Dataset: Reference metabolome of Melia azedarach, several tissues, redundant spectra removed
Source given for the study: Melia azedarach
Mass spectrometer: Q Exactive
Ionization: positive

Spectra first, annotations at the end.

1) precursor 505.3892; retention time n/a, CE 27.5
55.0551(109) C4H7+; 57.0708(356) C4H9+; 67.0551(214) C5H7+; 69.0707(109) C5H9+; 71.0864(239) C5H11+; 79.0550(122) C6H7+; 81.0342(636) C5H5O+; 81.0707(261) C6H9+; 83.0862(243) C6H11+; 85.1020(100) C6H13+; 91.0549(147) C7H7+; 93.0706(91) C7H9+; 95.0498(186) C6H7O+; 95.0862(249) C7H11+; 97.1019(82) C7H13+; 105.0704(85) C8H9+; 109.1014(91) C8H13+; 119.0861(83) C9H11+; 129.0702(102) C10H9+; 157.1012(79) C12H13+; 193.1226(208) C12H17O2+; 505.3889(999) C31H53O5+ precursor
2) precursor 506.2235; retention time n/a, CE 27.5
69.0343(148) C4H5O+; 81.0342(117) C5H5O+; 81.0705(84) C6H9+; 85.0291(110) C4H5O2+; 91.0549(202) C7H7+; 93.0705(129) C7H9+; 97.0291(156) C5H5O2+; 105.0704(310) C8H9+; 109.0290(83) C6H5O2+; 121.0652(197) C8H9O+; 127.0393(82) C6H7O3+; 131.0858(647) C10H11+; 133.1015(316) C10H13+; 149.0958(115) C10H13O+; 159.0807(999) C11H11O+; 161.0963(791) C11H13O+; 177.0912(430) C11H13O2+; 187.0756(175) C12H11O2+; 205.0861(851) C12H13O3+; 331.1172(83); 349.1283(184); 367.1393(177)
3) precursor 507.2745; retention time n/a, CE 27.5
81.0706(231) C6H9+; 103.0547(526) C8H7+; 105.0704(234) C8H9+; 107.0861(230) C8H11+; 119.0860(250) C9H11+; 131.0494(999) C9H7O+; 133.1015(275) C10H13+; 143.0859(200) C11H11+; 145.1011(256) C11H13+; 157.1015(309) C12H13+; 159.1172(224) C12H15+; 169.1011(232) C13H13+; 171.1172(335) C13H15+; 183.1172(218) C14H15+; 201.1273(249) C14H17O+; 211.1482(204) C16H19+; 227.1434(268) C16H19O+; 245.1540(524) C16H21O2+; 323.2007(714) C22H27O2+ (loss of C9H12O4); 341.2112(866) C22H29O3+ (loss of C9H10O3); 359.2219(222) C22H31O4+ (loss of C9H8O2); 507.2751(489) C31H39O6+ precursor
4) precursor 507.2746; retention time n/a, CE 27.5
79.0550(152) C6H7+; 81.0705(275) C6H9+; 91.0548(164) C7H7+; 93.0704(206) C7H9+; 95.0860(210) C7H11+; 103.0548(451) C8H7+; 105.0704(191) C8H9+; 107.0860(200) C8H11+; 119.0860(245) C9H11+; 131.0494(999) C9H7O+; 131.0860(146) C10H11+; 133.1013(214) C10H13+; 145.1014(245) C11H13+; 157.1014(293) C12H13+; 171.1170(188) C13H15+; 182.1535(145); 183.1172(277) C14H15+; 277.1954(139) C21H25+; 305.1898(245); 323.2008(518) C22H27O2+ (loss of C9H12O4); 341.2114(523) C22H29O3+ (loss of C9H10O3); 359.2225(257) C22H31O4+ (loss of C9H8O2)
5) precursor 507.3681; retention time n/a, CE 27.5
55.0551(241) C4H7+; 67.0551(999) C5H7+; 69.0707(204) C5H9+; 79.0549(322) C6H7+; 81.0706(671) C6H9+; 83.0862(162) C6H11+; 91.0548(246) C7H7+; 93.0704(413) C7H9+; 95.0861(482) C7H11+; 97.1017(147) C7H13+; 105.0704(188) C8H9+; 107.0859(283) C8H11+; 109.1016(642) C8H13+; 119.0859(186) C9H11+; 121.1014(196) C9H13+; 131.0857(157) C10H11+; 133.1013(149) C10H13+; 229.1433(426) C12H21O4+; 261.2213(269) C18H29O+; 335.2580(301) C21H35O3+ (loss of C9H16O3); 489.3575(617) C30H49O5+ (loss of H2O); 507.3679(355) C30H51O6+ precursor
6) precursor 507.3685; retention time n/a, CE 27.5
55.0551(223) C4H7+; 67.0551(999) C5H7+; 69.0707(193) C5H9+; 79.0550(305) C6H7+; 81.0706(643) C6H9+; 83.0863(171) C6H11+; 91.0549(198) C7H7+; 93.0705(362) C7H9+; 95.0862(490) C7H11+; 97.1018(151) C7H13+; 105.0704(167) C8H9+; 107.0860(268) C8H11+; 109.1016(610) C8H13+; 119.0860(168) C9H11+; 121.1015(183) C9H13+; 133.1013(141) C10H13+; 173.1175(144) C9H17O3+; 229.1436(381) C12H21O4+; 261.2214(225) C18H29O+; 335.2583(283) C21H35O3+ (loss of C9H16O3); 489.3577(536) C30H49O5+ (loss of H2O); 507.3706(293) C30H51O6+ precursor
7) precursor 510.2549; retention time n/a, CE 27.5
55.0552(40) C4H7+; 69.0707(62) C5H9+; 81.0706(67) C6H9+; 85.0291(75) C4H5O2+; 93.0702(45) C7H9+; 95.0861(80) C7H11+; 107.0860(225) C8H11+; 109.1016(217) C8H13+; 121.1014(241) C9H13+; 123.1170(124) C9H15+; 125.0963(281) C8H13O+; 127.0392(49) C6H7O3+; 135.1167(60) C10H15+; 139.1114(46) C9H15O+; 153.0910(181) C9H13O2+; 163.1482(371) C12H19+; 165.1639(79) C12H21+; 181.1587(233) C12H21O+; 191.1432(44) C13H19O+; 209.1536(392) C13H21O2+; 227.1642(999) C13H23O3+; 245.1749(498) C13H25O4+
8) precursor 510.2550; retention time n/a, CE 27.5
69.0344(101) C4H5O+; 69.0707(129) C5H9+; 70.0661(79); 85.0291(236) C4H5O2+; 87.0085(85) C3H3O3+; 97.0290(84) C5H5O2+; 107.0860(207) C8H11+; 109.0290(85) C6H5O2+; 109.1016(159) C8H13+; 116.0710(119); 121.1016(222) C9H13+; 123.1172(109) C9H15+; 125.0964(165) C8H13O+; 127.0394(111) C6H7O3+; 135.1169(100) C10H15+; 153.0913(104) C9H13O2+; 163.1483(450) C12H19+; 181.1589(170) C12H21O+; 191.1434(86) C13H19O+; 209.1539(359) C13H21O2+; 227.1644(999) C13H23O3+; 245.1751(468) C13H25O4+
9) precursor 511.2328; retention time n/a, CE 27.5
91.0548(81) C7H7+; 95.0497(111) C6H7O+; 105.0705(98) C8H9+; 119.0862(113) C9H11+; 131.0859(78) C10H11+; 145.1013(165) C11H13+; 147.0805(71) C10H11O+; 163.1119(111) C11H15O+; 173.0963(235) C12H13O+; 201.0910(99) C13H13O2+; 213.1275(114) C15H17O+; 331.1686(134); 345.1855(85) C24H25O2+ (loss of C5H10O6); 359.1651(126) C24H23O3+ (loss of C5H12O5); 373.1803(174) C25H25O3+ (loss of C4H10O5); 377.1748(386) C24H25O4+ (loss of C5H10O4); 391.1905(370) C25H27O4+ (loss of C4H8O4); 401.1754(124) C26H25O4+ (loss of C3H10O4); 419.1857(578) C26H27O5+ (loss of C3H8O3); 433.2009(176) C27H29O5+ (loss of C2H6O3); 451.2121(999) C27H31O6+ (loss of C2H4O2); 511.2332(469) C29H35O8+ precursor
10) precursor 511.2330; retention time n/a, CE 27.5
91.0549(305) C7H7+; 105.0704(367) C8H9+; 119.0859(358) C9H11+; 131.0857(239) C10H11+; 143.0857(196) C11H11+; 145.1012(346) C11H13+; 147.0806(191) C10H11O+; 157.1013(286) C12H13+; 171.0806(187) C12H11O+; 171.1170(570) C13H15+; 173.0963(314) C12H13O+; 183.1171(325) C14H15+; 185.1326(319) C14H17+; 199.1118(274) C14H15O+; 211.1120(264) C15H15O+; 213.1275(669) C15H17O+; 273.1479(224); 359.1642(178) C24H23O3+ (loss of C5H12O5); 373.1804(247) C25H25O3+ (loss of C4H10O5); 433.2015(254) C27H29O5+ (loss of C2H6O3); 451.2117(761) C27H31O6+ (loss of C2H4O2); 511.2326(999) C29H35O8+ precursor
11) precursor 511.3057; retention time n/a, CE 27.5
55.0551(194) C4H7+; 81.0342(215) C5H5O+; 83.0498(322) C5H7O+; 91.0548(198) C7H7+; 93.0705(165) C7H9+; 95.0497(205) C6H7O+; 105.0703(229) C8H9+; 107.0860(183) C8H11+; 119.0859(210) C9H11+; 133.1014(184) C10H13+; 145.1012(166) C11H13+; 157.1013(227) C12H13+; 161.0962(268) C11H13O+; 171.1170(208) C13H15+; 173.0962(195) C12H13O+; 183.1169(191) C14H15+; 223.1481(169) C17H19+; 317.1896(199); 357.2211(274); 375.2318(805) C26H31O2+ (loss of C5H12O4); 393.2424(999) C26H33O3+ (loss of C5H10O3); 511.3048(227) C31H43O6+ precursor
12) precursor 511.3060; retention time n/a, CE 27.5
55.0552(390) C4H7+; 81.0343(155) C5H5O+; 83.0499(690) C5H7O+; 105.0705(139) C8H9+; 107.0863(123) C8H11+; 119.0860(129) C9H11+; 133.1013(125) C10H13+; 145.1013(127) C11H13+; 147.0806(178) C10H11O+; 161.0964(323) C11H13O+; 173.0964(470) C12H13O+; 187.1120(129) C13H15O+; 203.1436(160) C14H19O+; 215.1431(174) C15H19O+; 231.1385(129) C15H19O2+; 253.1588(260) C18H21O+; 333.1852(144) C23H25O2+ (loss of C8H18O4); 349.2171(128) C24H29O2+ (loss of C7H14O4); 365.2478(148) C25H33O2+ (loss of C6H10O4); 375.2322(999) C26H31O2+ (loss of C5H12O4); 393.2425(597) C26H33O3+ (loss of C5H10O3); 411.2515(119)
13) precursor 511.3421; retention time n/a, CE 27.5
55.0551(136) C4H7+; 81.0707(32); 83.0498(999) C5H7O+; 95.0860(46) C7H11+; 107.0859(37); 109.1016(32); 119.0858(37); 123.0807(136) C8H11O+; 133.1012(38); 145.1013(34); 157.1010(38); 183.1173(32); 185.1326(51) C14H17+; 193.1219(31); 335.2373(40) C24H31O+ (loss of C8H16O4); 337.2523(210); 353.2480(34); 433.3105(160) C30H41O2+ (loss of C2H6O3); 451.3210(200) C30H43O3+ (loss of C2H4O2); 511.3381(31) C32H47O5+ precursor
14) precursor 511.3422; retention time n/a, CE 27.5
67.0549(521) C5H7+; 81.0705(599) C6H9+; 91.0548(738) C7H7+; 93.0704(607) C7H9+; 95.0862(579) C7H11+; 105.0340(580); 105.0703(998) C8H9+; 107.0860(762) C8H11+; 109.1015(575) C8H13+; 119.0860(999) C9H11+; 121.1015(987) C9H13+; 131.0856(699) C10H11+; 133.1013(633) C10H13+; 135.0806(809) C9H11O+; 145.1012(681) C11H13+; 149.0963(962) C10H13O+; 157.1015(681) C12H13+; 159.1169(679) C12H15+; 161.1322(710) C12H17+; 309.2219(843); 433.3107(539); 451.3213(663)
15) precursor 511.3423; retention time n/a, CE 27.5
67.0551(559) C5H7+; 81.0706(796) C6H9+; 91.0548(633) C7H7+; 93.0705(708) C7H9+; 95.0861(999) C7H11+; 105.0704(813) C8H9+; 107.0861(866) C8H11+; 109.1016(553) C8H13+; 119.0859(708) C9H11+; 121.1016(505) C9H13+; 131.0858(557) C10H11+; 133.1013(696) C10H13+; 137.0963(734); 145.1013(750) C11H13+; 149.0963(650) C10H13O+; 157.1013(636) C12H13+; 159.1170(526) C12H15+; 171.1168(496) C13H15+; 339.2324(560); 433.3108(846); 451.3204(812); 511.3424(996) C32H47O5+ precursor
16) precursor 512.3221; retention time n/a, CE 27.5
81.0706(65) C6H9+; 91.0547(51) C7H7+; 93.0707(46) C7H9+; 95.0860(102) C7H11+; 97.0653(43) C6H9O+; 105.0702(80) C8H9+; 107.0859(53) C8H11+; 111.0808(54) C7H11O+; 119.0858(111) C9H11+; 121.1018(54) C9H13+; 123.0807(205) C8H11O+; 131.0856(49) C10H11+; 133.1012(111) C10H13+; 135.0807(185) C9H11O+; 145.1018(58) C11H13+; 173.1324(59) C13H17+; 187.1482(62) C14H19+; 205.1590(69) C14H21O+; 279.2109(45) C21H27+; 297.2211(283); 315.2321(999) C21H31O2+ (loss of C6H15NO6); 333.2423(339) C21H33O3+ (loss of C6H13NO5)
17) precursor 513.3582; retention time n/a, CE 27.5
55.0552(146) C4H7+; 83.0499(999) C5H7O+; 93.0705(56) C7H9+; 95.0862(68) C7H11+; 107.0860(79) C8H11+; 109.1016(51) C8H13+; 119.0860(66) C9H11+; 121.1015(54) C9H13+; 123.0808(125) C8H11O+; 135.1170(67) C10H15+; 145.1012(76) C11H13+; 159.1170(66) C12H15+; 173.1326(57) C13H17+; 185.1332(58) C14H17+; 187.1483(97) C14H19+; 193.1223(49) C12H17O2+; 321.2569(52); 337.2541(50) C24H33O+ (loss of C8H16O4); 339.2685(173) C24H35O+ (loss of C8H14O4); 355.2639(50) C24H35O2+ (loss of C8H14O3); 435.3265(199) C30H43O2+ (loss of C2H6O3); 453.3372(243) C30H45O3+ (loss of C2H4O2)
18) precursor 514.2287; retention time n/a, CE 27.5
122.0368(38); 137.0598(999) C8H9O2+; 151.0755(980) C9H11O2+; 287.1280(81) C17H19O4+; 299.1279(40); 317.1392(41) C18H21O5+ (loss of C6H15NO6)
19) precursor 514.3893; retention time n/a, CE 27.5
55.0552(39) C4H7+; 58.0661(195) C3H8N+; 81.0707(25) C6H9+; 83.0499(262) C5H7O+; 93.0705(26) C7H9+; 95.0862(59) C7H11+; 100.0762(47) C5H10NO+; 105.0702(26) C8H9+; 107.0861(35) C8H11+; 109.1016(32) C8H13+; 119.0857(36) C9H11+; 121.1015(33) C9H13+; 123.0807(55) C8H11O+; 135.1170(32) C10H15+; 145.1013(30) C11H13+; 149.0963(36) C10H13O+; 159.1169(32) C12H15+; 161.1326(24) C12H17+; 297.2568(25); 437.3415(79) C30H45O2+ (loss of C2H7NO2); 455.3526(49) C30H47O3+ (loss of C2H5NO); 514.3895(999) C32H52NO4+ precursor
20) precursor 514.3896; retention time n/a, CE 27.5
58.0661(146) C3H8N+; 81.0706(74) C6H9+; 83.0498(131) C5H7O+; 84.0815(49) C5H10N+; 93.0703(83) C7H9+; 95.0860(84) C7H11+; 105.0703(86) C8H9+; 107.0860(127) C8H11+; 109.0652(140) C7H9O+; 109.1015(85) C8H13+; 111.0809(54) C7H11O+; 119.0859(94) C9H11+; 121.1015(108) C9H13+; 133.1015(97) C10H13+; 135.1170(94) C10H15+; 145.1015(59) C11H13+; 147.1170(64) C11H15+; 159.1174(58) C12H15+; 173.1329(70) C13H17+; 175.1488(49) C13H19+; 353.2852(104) C25H37O+ (loss of C7H15NO3); 514.3877(999) C32H52NO4+ precursor
21) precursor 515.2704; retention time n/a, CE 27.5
55.0551(70) C4H7+; 57.0708(562) C4H9+; 67.0550(39); 69.0707(103) C5H9+; 81.0706(285) C6H9+; 85.0291(129) C4H5O2+; 85.0655(251) C5H9O+; 95.0861(157) C7H11+; 97.0288(43) C5H5O2+; 97.1018(131) C7H13+; 99.0810(422) C6H11O+; 111.1172(33); 137.1328(204) C10H17+; 145.0497(31); 155.1432(860) C10H19O+; 173.1537(247) C10H21O2+; 191.1644(999) C10H23O3+; 217.0504(53) C12H9O4+; 353.1535(33)
22) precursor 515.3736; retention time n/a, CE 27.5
55.0551(139) C4H7+; 67.0551(455) C5H7+; 69.0707(141) C5H9+; 79.0550(408) C6H7+; 81.0707(318) C6H9+; 83.0499(60) C5H7O+; 91.0548(216) C7H7+; 93.0705(478) C7H9+; 95.0861(217) C7H11+; 97.0653(70) C6H9O+; 105.0704(148) C8H9+; 107.0860(275) C8H11+; 109.1016(93) C8H13+; 117.0704(84) C9H9+; 119.0858(116) C9H11+; 121.1015(118) C9H13+; 131.0857(100) C10H11+; 133.1012(75) C10H13+; 135.1171(303) C10H15+; 145.1012(110) C11H13+; 159.1170(70) C12H15+; 515.3737(999) C32H51O5+ precursor
23) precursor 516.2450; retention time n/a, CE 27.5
69.0343(112) C4H5O+; 81.0706(145) C6H9+; 85.0291(308) C4H5O2+; 87.0084(150) C3H3O3+; 93.0704(126) C7H9+; 95.0861(122) C7H11+; 97.0289(118) C5H5O2+; 105.0187(361) C3H5O4+; 105.0703(181) C8H9+; 107.0859(97) C8H11+; 117.0702(103) C9H9+; 119.0859(134) C9H11+; 127.0393(209) C6H7O3+; 131.0858(163) C10H11+; 145.0496(114) C6H9O4+; 145.1013(228) C11H13+; 159.1169(414) C12H15+; 187.1483(370) C14H19+; 215.1432(175) C15H19O+; 231.0502(110) C9H11O7+; 233.1537(999) C15H21O2+; 249.0608(106) C9H13O8+
24) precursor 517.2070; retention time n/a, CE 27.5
79.0549(118) C6H7+; 91.0548(113) C7H7+; 95.0498(148) C6H7O+; 105.0704(312) C8H9+; 133.0650(390) C9H9O+; 143.0857(186) C11H11+; 145.0649(153) C10H9O+; 156.0936(107) C12H12+•; 157.1014(180) C12H13+; 159.0807(121) C11H11O+; 161.0599(346) C10H9O2+; 171.1168(181) C13H15+; 173.0963(159) C12H13O+; 185.0961(110) C13H13O+; 197.0961(125) C14H13O+; 199.1119(388) C14H15O+; 217.1222(249) C14H17O2+; 243.1009(124); 303.1226(274) C17H19O5+; 481.1869(195) C27H29O8+ (loss of 2 H2O); 499.1963(155) C27H31O9+ (loss of H2O); 517.2068(999) C27H33O10+ precursor
25) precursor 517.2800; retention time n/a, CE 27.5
81.0706(558) C6H9+; 105.0703(594) C8H9+; 107.0860(683) C8H11+; 119.0860(939) C9H11+; 133.1014(668) C10H13+; 143.0857(651) C11H11+; 145.1013(740) C11H13+; 157.1015(847) C12H13+; 159.1169(654) C12H15+; 169.1015(710) C13H13+; 171.1170(893) C13H15+; 183.1173(661) C14H15+; 195.1171(731) C15H15+; 197.1328(596) C15H17+; 207.1176(545) C16H15+; 209.1329(665) C16H17+; 221.1329(738) C17H17+; 223.1489(579) C17H19+; 235.1490(545) C18H19+; 325.2165(573) C22H29O2+ (loss of C7H12O6); 439.2486(999) C27H35O5+ (loss of C2H6O3); 457.2597(777) C27H37O6+ (loss of C2H4O2)

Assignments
1 (505.3892): Composition C31H53O5+; not identified further.
2 (506.2235): Ion formula probably C22H36NO12+.
3 (507.2745): Composition C31H39O6+; not identified further.
4 (507.2746): Composition C31H39O6+; not identified further.
5 (507.3681): Composition C30H51O6+; not identified further.
6 (507.3685): Composition C30H51O6+; not identified further.
7 (510.2549): Likely formula C22H36O12 ([M+NH4]+, ion C22H40NO12+).
8 (510.2550): Likely formula C22H36O12 ([M+NH4]+, ion C22H40NO12+).
9 (511.2328): Composition C29H35O8+; not identified further.
10 (511.2330): Composition C29H35O8+; not identified further.
11 (511.3057): Likely formula C31H42O6 ([M+H]+, ion C31H43O6+). Class: Prenol lipids.
12 (511.3060): Likely formula C31H42O6 ([M+H]+, ion C31H43O6+). Class: Prenol lipids.
13 (511.3421): Composition C32H47O5+; not identified further.
14 (511.3422): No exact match. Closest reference: Alisol C monoacetate, CC(=O)OC(CC(C)C1=C2CC(O)C3C4(C)CCC(=O)C(C)(C)C4CCC3(C)C2(C)CC1=O)C1OC1(C)C ([M+H]+ 529.3524), shifted by -18.0106 (-H2O). That gives C32H47O5+. Treat the relationship as a lead only.
15 (511.3423): Level 3: related to the [M+H-H2O]+ ion of Alisol F 24-acetate, CC(=O)OC(C1CC(C)C2=C3CC(O)C4C5(C)CCC(=O)C(C)(C)C5CCC4(C)C3(C)CC2O1)C(C)(C)O, with -H2 (-2.0157 Da). That gives C32H47O5+. The scaffold is a hypothesis.
16 (512.3221): Likely formula C27H42O8 ([M+NH4]+, ion C27H46NO8+). Class: Steroids and steroid derivatives.
17 (513.3582): Composition C32H49O5+; not identified further. Class: Prenol lipids.
18 (514.2287): Likely formula C24H32O11 ([M+NH4]+, ion C24H36NO11+).
19 (514.3893): Composition C32H52NO4+; not identified further.
20 (514.3896): Composition C32H52NO4+; not identified further.
21 (515.2704): Composition C22H43O13+; not identified further.
Structure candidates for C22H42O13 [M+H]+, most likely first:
CC(CCOC1OC(CO)C(O)C(O)C1OC1OC(CO)C(O)C(O)C1O)CCC(O)C(C)(C)O (in silico), p=0.10
not listed, p=0.90
22 (515.3736): Composition C32H51O5+; not identified further.
23 (516.2450): Likely formula C24H34O11 ([M+NH4]+, ion C24H38NO11+).
24 (517.2070): Composition C27H33O10+; not identified further.
25 (517.2800): Composition C29H41O8+; not identified further.
